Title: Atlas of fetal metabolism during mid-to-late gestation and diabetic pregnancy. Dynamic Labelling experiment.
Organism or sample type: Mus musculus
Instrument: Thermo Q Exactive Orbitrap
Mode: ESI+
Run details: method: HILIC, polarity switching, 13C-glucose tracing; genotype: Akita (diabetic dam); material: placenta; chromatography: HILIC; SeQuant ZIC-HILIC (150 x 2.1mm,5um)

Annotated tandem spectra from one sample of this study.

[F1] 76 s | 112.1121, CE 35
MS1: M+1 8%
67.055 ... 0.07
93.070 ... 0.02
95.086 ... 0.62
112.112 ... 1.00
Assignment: The ion is C7H14N+.
Peaks:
  m/z 112.112 precursor
  m/z 95.086 C7H11+ (NH3 lost)
  m/z 67.055 C5H7+ (C2H7N lost)

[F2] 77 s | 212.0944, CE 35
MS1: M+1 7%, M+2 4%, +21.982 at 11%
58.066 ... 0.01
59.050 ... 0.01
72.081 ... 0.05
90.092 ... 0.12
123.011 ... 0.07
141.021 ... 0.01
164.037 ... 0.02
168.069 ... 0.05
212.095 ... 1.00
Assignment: The ion is C7H18NO4S+. Class: Organic sulfonic acids and derivatives.
Peaks:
  m/z 212.095 precursor
  m/z 168.069 C5H14NO3S+ (C2H4O lost)
  m/z 164.037 C5H10NO3S+ (C2H8O lost)
  m/z 141.021 C3H9O4S+ (C4H9N lost)
  m/z 123.011 C3H7O3S+ (C4H11NO lost)
  m/z 90.092 C4H12NO+
  m/z 72.081 C4H10N+
  m/z 59.050 C3H7O+
  m/z 58.066 C3H8N+

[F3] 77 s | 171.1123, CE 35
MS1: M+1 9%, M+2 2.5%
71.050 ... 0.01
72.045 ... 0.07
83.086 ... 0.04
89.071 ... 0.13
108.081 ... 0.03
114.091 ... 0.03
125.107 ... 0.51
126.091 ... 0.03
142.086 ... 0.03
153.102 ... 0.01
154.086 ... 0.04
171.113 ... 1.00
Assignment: The ion is C8H15N2O2+.
Peaks:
  m/z 171.113 precursor
  m/z 154.086 C8H12NO2+ (NH3 lost)
  m/z 142.086 C7H12NO2+ (CH3N lost)
  m/z 126.091 C7H12NO+ (CH3NO lost)
  m/z 125.107 C7H13N2+ (CH2O2 lost)
  m/z 114.091 C6H12NO+ (C2H3NO lost)
  m/z 108.081 C7H10N+ (CH5NO2 lost)
  m/z 89.071 C3H9N2O+ (C5H6O lost)
  m/z 83.086 C6H11+ (C2H4N2O2 lost)
  m/z 72.045 C3H6NO+ (C5H9NO lost)

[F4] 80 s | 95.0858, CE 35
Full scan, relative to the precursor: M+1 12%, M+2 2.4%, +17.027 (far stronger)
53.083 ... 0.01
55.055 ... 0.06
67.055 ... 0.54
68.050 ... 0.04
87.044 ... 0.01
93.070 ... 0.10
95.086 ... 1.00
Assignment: The ion is C7H11+.
Peaks:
  m/z 95.086 precursor
  m/z 67.055 C5H7+ (C2H4 lost)
  m/z 55.055 C4H7+ (C3H4 lost)

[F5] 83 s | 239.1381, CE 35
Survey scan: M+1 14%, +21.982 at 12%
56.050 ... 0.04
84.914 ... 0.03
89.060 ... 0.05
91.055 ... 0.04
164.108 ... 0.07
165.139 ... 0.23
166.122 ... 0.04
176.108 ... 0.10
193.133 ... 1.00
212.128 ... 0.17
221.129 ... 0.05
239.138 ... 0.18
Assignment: The ion is C12H19N2O3+. Class: Carboxylic acids and derivatives.
Chance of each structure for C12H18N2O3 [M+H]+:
  O=C(O)C1C2CNCC(C2)C2CCCC(=O)N21: 4%
  2-amino-6-(2-formyl-5-methylpyrrol-1-yl)hexanoic acid, Cc1ccc(C=O)n1CCCCC(N)C(=O)O (in silico): 4%
  O=C(O)C1CC2(CN1)CC1(CCCC1)NC2=O: 3%
  not listed: 89%
Peaks:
  m/z 239.138 precursor
  m/z 221.129 C12H17N2O2+ (H2O lost)
  m/z 212.128 C11H18NO3+ (HCN lost)
  m/z 193.133 C11H17N2O+ (CH2O2 lost)
  m/z 176.108 C11H14NO+ (CH5NO2 lost)
  m/z 165.139 C10H17N2+ (C2H2O3 lost)
  m/z 164.108 C10H14NO+ (C2H5NO2 lost)
  m/z 56.050 C3H6N+

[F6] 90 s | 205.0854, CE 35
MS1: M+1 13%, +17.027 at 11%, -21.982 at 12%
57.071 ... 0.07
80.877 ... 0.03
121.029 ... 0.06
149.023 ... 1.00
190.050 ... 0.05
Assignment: The ion is C12H13O3+. Class: Benzene and substituted derivatives.
Chance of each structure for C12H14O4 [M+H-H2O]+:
  Monobutyl phthalate, CCCCOC(=O)c1ccccc1C(=O)O: 27%
  not listed: 73%
Peaks:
  m/z 149.023 C8H5O3+ (C4H8 lost)
  m/z 121.029 C7H5O2+ (C5H8O lost)
  m/z 57.071 C4H9+

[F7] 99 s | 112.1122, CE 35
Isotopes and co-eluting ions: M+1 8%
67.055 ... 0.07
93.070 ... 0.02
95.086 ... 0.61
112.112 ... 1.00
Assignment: The ion is C7H14N+.
Peaks:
  m/z 112.112 precursor
  m/z 95.086 C7H11+ (NH3 lost)
  m/z 67.055 C5H7+ (C2H7N lost)

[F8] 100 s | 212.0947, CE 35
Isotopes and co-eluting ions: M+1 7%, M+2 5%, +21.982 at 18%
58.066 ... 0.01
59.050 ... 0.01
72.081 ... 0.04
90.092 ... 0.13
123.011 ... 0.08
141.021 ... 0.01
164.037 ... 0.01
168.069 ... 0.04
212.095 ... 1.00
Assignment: The ion is C7H18NO4S+.
Peaks:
  m/z 212.095 precursor
  m/z 168.069 C5H14NO3S+ (C2H4O lost)
  m/z 164.037 C5H10NO3S+ (C2H8O lost)
  m/z 141.021 C3H9O4S+ (C4H9N lost)
  m/z 123.011 C3H7O3S+ (C4H11NO lost)
  m/z 90.092 C4H12NO+
  m/z 72.081 C4H10N+
  m/z 59.050 C3H7O+
  m/z 58.066 C3H8N+

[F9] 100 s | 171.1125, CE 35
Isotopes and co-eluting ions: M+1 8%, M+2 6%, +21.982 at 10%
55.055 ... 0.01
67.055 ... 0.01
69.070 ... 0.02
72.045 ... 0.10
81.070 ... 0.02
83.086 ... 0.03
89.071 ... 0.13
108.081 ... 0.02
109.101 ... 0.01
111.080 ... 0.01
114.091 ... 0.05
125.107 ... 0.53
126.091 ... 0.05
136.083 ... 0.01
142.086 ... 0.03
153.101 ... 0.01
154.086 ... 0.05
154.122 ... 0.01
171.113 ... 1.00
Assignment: The ion is C8H15N2O2+.
Peaks:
  m/z 171.113 precursor
  m/z 154.086 C8H12NO2+ (NH3 lost)
  m/z 142.086 C7H12NO2+ (CH3N lost)
  m/z 126.091 C7H12NO+ (CH3NO lost)
  m/z 125.107 C7H13N2+ (CH2O2 lost)
  m/z 114.091 C6H12NO+ (C2H3NO lost)
  m/z 108.081 C7H10N+ (CH5NO2 lost)
  m/z 89.071 C3H9N2O+ (C5H6O lost)
  m/z 83.086 C6H11+ (C2H4N2O2 lost)
  m/z 72.045 C3H6NO+ (C5H9NO lost)

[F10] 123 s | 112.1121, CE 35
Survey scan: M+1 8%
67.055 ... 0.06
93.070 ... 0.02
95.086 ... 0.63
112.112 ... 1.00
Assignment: The ion is C7H14N+.
Peaks:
  m/z 112.112 precursor
  m/z 95.086 C7H11+ (NH3 lost)
  m/z 67.055 C5H7+ (C2H7N lost)

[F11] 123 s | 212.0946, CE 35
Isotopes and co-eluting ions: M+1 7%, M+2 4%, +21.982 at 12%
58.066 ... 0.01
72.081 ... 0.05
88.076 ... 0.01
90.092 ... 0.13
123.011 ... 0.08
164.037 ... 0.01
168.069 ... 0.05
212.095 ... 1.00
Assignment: The ion is C7H18NO4S+. Class: Organic sulfonic acids and derivatives.
Peaks:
  m/z 212.095 precursor
  m/z 168.069 C5H14NO3S+ (C2H4O lost)
  m/z 164.037 C5H10NO3S+ (C2H8O lost)
  m/z 123.011 C3H7O3S+ (C4H11NO lost)
  m/z 90.092 C4H12NO+
  m/z 88.076 C4H10NO+
  m/z 72.081 C4H10N+
  m/z 58.066 C3H8N+

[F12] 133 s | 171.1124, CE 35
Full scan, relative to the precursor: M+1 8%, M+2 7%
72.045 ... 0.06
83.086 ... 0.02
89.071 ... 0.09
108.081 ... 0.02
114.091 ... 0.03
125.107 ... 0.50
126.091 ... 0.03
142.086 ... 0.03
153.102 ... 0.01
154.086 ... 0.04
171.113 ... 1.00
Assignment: The ion is C8H15N2O2+.
Peaks:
  m/z 171.113 precursor
  m/z 154.086 C8H12NO2+ (NH3 lost)
  m/z 142.086 C7H12NO2+ (CH3N lost)
  m/z 126.091 C7H12NO+ (CH3NO lost)
  m/z 125.107 C7H13N2+ (CH2O2 lost)
  m/z 114.091 C6H12NO+ (C2H3NO lost)
  m/z 89.071 C3H9N2O+ (C5H6O lost)
  m/z 83.086 C6H11+ (C2H4N2O2 lost)
  m/z 72.045 C3H6NO+ (C5H9NO lost)

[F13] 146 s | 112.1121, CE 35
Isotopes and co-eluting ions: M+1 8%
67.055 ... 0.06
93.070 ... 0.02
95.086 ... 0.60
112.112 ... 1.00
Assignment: The ion is C7H14N+.
Peaks:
  m/z 112.112 precursor
  m/z 95.086 C7H11+ (NH3 lost)
  m/z 67.055 C5H7+ (C2H7N lost)

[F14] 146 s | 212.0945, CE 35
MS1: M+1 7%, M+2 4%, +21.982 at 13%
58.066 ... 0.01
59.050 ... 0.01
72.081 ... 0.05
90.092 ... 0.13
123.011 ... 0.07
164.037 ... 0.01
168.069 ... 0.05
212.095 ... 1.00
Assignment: The ion is C7H18NO4S+. Class: Organic sulfonic acids and derivatives.
Peaks:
  m/z 212.095 precursor
  m/z 168.069 C5H14NO3S+ (C2H4O lost)
  m/z 164.037 C5H10NO3S+ (C2H8O lost)
  m/z 123.011 C3H7O3S+ (C4H11NO lost)
  m/z 90.092 C4H12NO+
  m/z 72.081 C4H10N+
  m/z 59.050 C3H7O+
  m/z 58.066 C3H8N+

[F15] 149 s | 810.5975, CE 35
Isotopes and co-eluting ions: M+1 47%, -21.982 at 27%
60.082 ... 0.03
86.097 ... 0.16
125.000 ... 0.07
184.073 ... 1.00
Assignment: phosphatidylcholine; PC 38:4; C46H84NO8P; [M+H]+.
Peaks:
  m/z 184.073 C5H15NO4P+
  m/z 125.000 C2H6O4P+
  m/z 86.097 C5H12N+

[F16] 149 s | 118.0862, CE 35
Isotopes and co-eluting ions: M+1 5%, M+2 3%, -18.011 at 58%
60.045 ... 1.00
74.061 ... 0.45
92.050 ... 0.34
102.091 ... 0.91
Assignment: The ion is C5H12NO2+.
Peaks:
  m/z 74.061 C3H8NO+ (C2H4O lost)
  m/z 60.045 C2H6NO+ (C3H6O lost)

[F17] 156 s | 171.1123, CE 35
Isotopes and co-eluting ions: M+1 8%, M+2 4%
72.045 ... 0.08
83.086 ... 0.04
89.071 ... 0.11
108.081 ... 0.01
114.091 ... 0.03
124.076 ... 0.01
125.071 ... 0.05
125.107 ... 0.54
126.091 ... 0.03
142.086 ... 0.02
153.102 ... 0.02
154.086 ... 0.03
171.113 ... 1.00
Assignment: The ion is C8H15N2O2+.
Peaks:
  m/z 171.113 precursor
  m/z 154.086 C8H12NO2+ (NH3 lost)
  m/z 126.091 C7H12NO+ (CH3NO lost)
  m/z 125.107 C7H13N2+ (CH2O2 lost)
  m/z 125.071 C6H9N2O+ (C2H6O lost)
  m/z 114.091 C6H12NO+ (C2H3NO lost)
  m/z 89.071 C3H9N2O+ (C5H6O lost)
  m/z 83.086 C6H11+ (C2H4N2O2 lost)
  m/z 72.045 C3H6NO+ (C5H9NO lost)

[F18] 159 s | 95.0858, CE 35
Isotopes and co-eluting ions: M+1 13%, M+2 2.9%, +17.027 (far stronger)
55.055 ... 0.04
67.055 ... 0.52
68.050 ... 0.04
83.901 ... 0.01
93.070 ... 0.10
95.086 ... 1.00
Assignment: The ion is C7H11+.
Peaks:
  m/z 95.086 precursor
  m/z 67.055 C5H7+ (C2H4 lost)
  m/z 55.055 C4H7+ (C3H4 lost)

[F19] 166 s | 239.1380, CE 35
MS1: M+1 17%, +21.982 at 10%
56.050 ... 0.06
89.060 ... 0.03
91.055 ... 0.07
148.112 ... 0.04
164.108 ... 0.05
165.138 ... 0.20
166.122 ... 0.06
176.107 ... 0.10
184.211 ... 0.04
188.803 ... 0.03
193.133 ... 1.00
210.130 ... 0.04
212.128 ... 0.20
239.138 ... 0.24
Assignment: The ion is C12H19N2O3+.
Chance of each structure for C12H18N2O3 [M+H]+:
  O=C(O)C1C2CNCC(C2)C2CCCC(=O)N21: 4%
  2-amino-6-(2-formyl-5-methylpyrrol-1-yl)hexanoic acid, Cc1ccc(C=O)n1CCCCC(N)C(=O)O (in silico): 4%
  O=C(O)C1CC2(CN1)CC1(CCCC1)NC2=O: 3%
  not listed: 89%
Peaks:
  m/z 239.138 precursor
  m/z 212.128 C11H18NO3+ (HCN lost)
  m/z 193.133 C11H17N2O+ (CH2O2 lost)
  m/z 176.107 C11H14NO+ (CH5NO2 lost)
  m/z 166.122 C10H16NO+ (C2H3NO2 lost)
  m/z 165.138 C10H17N2+ (C2H2O3 lost)
  m/z 164.108 C10H14NO+ (C2H5NO2 lost)
  m/z 148.112 C10H14N+ (C2H5NO3 lost)
  m/z 91.055 C7H7+
  m/z 56.050 C3H6N+

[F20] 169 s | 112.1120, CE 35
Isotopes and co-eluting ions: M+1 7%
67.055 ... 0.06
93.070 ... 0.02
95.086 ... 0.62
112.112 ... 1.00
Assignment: The ion is C7H14N+.
Peaks:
  m/z 112.112 precursor
  m/z 95.086 C7H11+ (NH3 lost)
  m/z 67.055 C5H7+ (C2H7N lost)

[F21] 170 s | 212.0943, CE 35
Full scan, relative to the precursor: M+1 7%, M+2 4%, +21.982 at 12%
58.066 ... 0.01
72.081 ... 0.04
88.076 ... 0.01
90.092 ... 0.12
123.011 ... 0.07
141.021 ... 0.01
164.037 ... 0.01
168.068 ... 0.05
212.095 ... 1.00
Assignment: The ion is C7H18NO4S+.
Peaks:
  m/z 212.095 precursor
  m/z 168.068 C5H14NO3S+ (C2H4O lost)
  m/z 141.021 C3H9O4S+ (C4H9N lost)
  m/z 123.011 C3H7O3S+ (C4H11NO lost)
  m/z 90.092 C4H12NO+
  m/z 88.076 C4H10NO+
  m/z 72.081 C4H10N+
  m/z 58.066 C3H8N+

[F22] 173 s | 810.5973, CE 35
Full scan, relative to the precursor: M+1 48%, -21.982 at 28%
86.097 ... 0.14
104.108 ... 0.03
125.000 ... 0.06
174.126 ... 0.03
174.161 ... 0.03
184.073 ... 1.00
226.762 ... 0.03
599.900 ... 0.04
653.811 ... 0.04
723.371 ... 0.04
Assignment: Fragments are those of a phosphatidylcholine. Mass fits PC 38:4, C46H84NO8P, as [M+H]+. Sum composition; the individual chains are not resolved.
Peaks:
  m/z 184.073 C5H15NO4P+
  m/z 125.000 C2H6O4P+
  m/z 86.097 C5H12N+

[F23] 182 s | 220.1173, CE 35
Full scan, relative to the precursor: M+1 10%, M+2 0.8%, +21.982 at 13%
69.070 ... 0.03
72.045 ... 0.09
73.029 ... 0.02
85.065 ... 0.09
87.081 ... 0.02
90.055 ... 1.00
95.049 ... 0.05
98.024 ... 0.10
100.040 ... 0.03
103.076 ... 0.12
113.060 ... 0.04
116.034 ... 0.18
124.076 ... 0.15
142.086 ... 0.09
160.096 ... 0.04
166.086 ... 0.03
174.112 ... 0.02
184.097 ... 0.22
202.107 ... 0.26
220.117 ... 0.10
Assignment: Neutral formula C9H17NO5 ([M+H]+); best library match pantothenic acid, SMILES CC(C)(CO)C(O)C(=O)NCCC(=O)O.
Peaks:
  m/z 220.117 precursor
  m/z 202.107 C9H16NO4+ (H2O lost)
  m/z 184.097 C9H14NO3+ (2 H2O lost)
  m/z 174.112 C8H16NO3+ (CH2O2 lost)
  m/z 166.086 C9H12NO2+ (3 H2O lost)
  m/z 160.096 C7H14NO3+ (piece *CNC(=O)C(O)C(C)(C)CO)
  m/z 142.086 C7H12NO2+ (C2H6O3 lost)
  m/z 124.076 C7H10NO+ (C2H8O4 lost)
  m/z 116.034 C4H6NO3+ (piece *C(=O)NCCC(=O)O)
  m/z 113.060 C6H9O2+
  m/z 103.076 C5H11O2+ (piece *C(O)C(C)(C)CO)
  m/z 100.040 C4H6NO2+
  m/z 98.024 C4H4NO2+
  m/z 95.049 C6H7O+
  m/z 90.055 C3H8NO2+
  m/z 87.081 C5H11O+
  m/z 85.065 C5H9O+
  m/z 73.029 C3H5O2+
  m/z 72.045 C3H6NO+
  m/z 69.070 C5H9+

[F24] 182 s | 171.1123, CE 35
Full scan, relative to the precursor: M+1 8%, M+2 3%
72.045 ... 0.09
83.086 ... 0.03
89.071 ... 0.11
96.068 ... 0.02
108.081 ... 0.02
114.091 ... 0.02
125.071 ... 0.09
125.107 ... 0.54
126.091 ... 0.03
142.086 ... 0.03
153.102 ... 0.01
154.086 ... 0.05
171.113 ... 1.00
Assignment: The ion is C8H15N2O2+.
Peaks:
  m/z 171.113 precursor
  m/z 154.086 C8H12NO2+ (NH3 lost)
  m/z 142.086 C7H12NO2+ (CH3N lost)
  m/z 126.091 C7H12NO+ (CH3NO lost)
  m/z 125.107 C7H13N2+ (CH2O2 lost)
  m/z 125.071 C6H9N2O+ (C2H6O lost)
  m/z 108.081 C7H10N+ (CH5NO2 lost)
  m/z 89.071 C3H9N2O+ (C5H6O lost)
  m/z 83.086 C6H11+ (C2H4N2O2 lost)
  m/z 72.045 C3H6NO+ (C5H9NO lost)

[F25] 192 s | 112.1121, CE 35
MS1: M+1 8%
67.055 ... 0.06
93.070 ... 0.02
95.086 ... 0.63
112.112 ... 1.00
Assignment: The ion is C7H14N+.
Peaks:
  m/z 112.112 precursor
  m/z 95.086 C7H11+ (NH3 lost)
  m/z 67.055 C5H7+ (C2H7N lost)
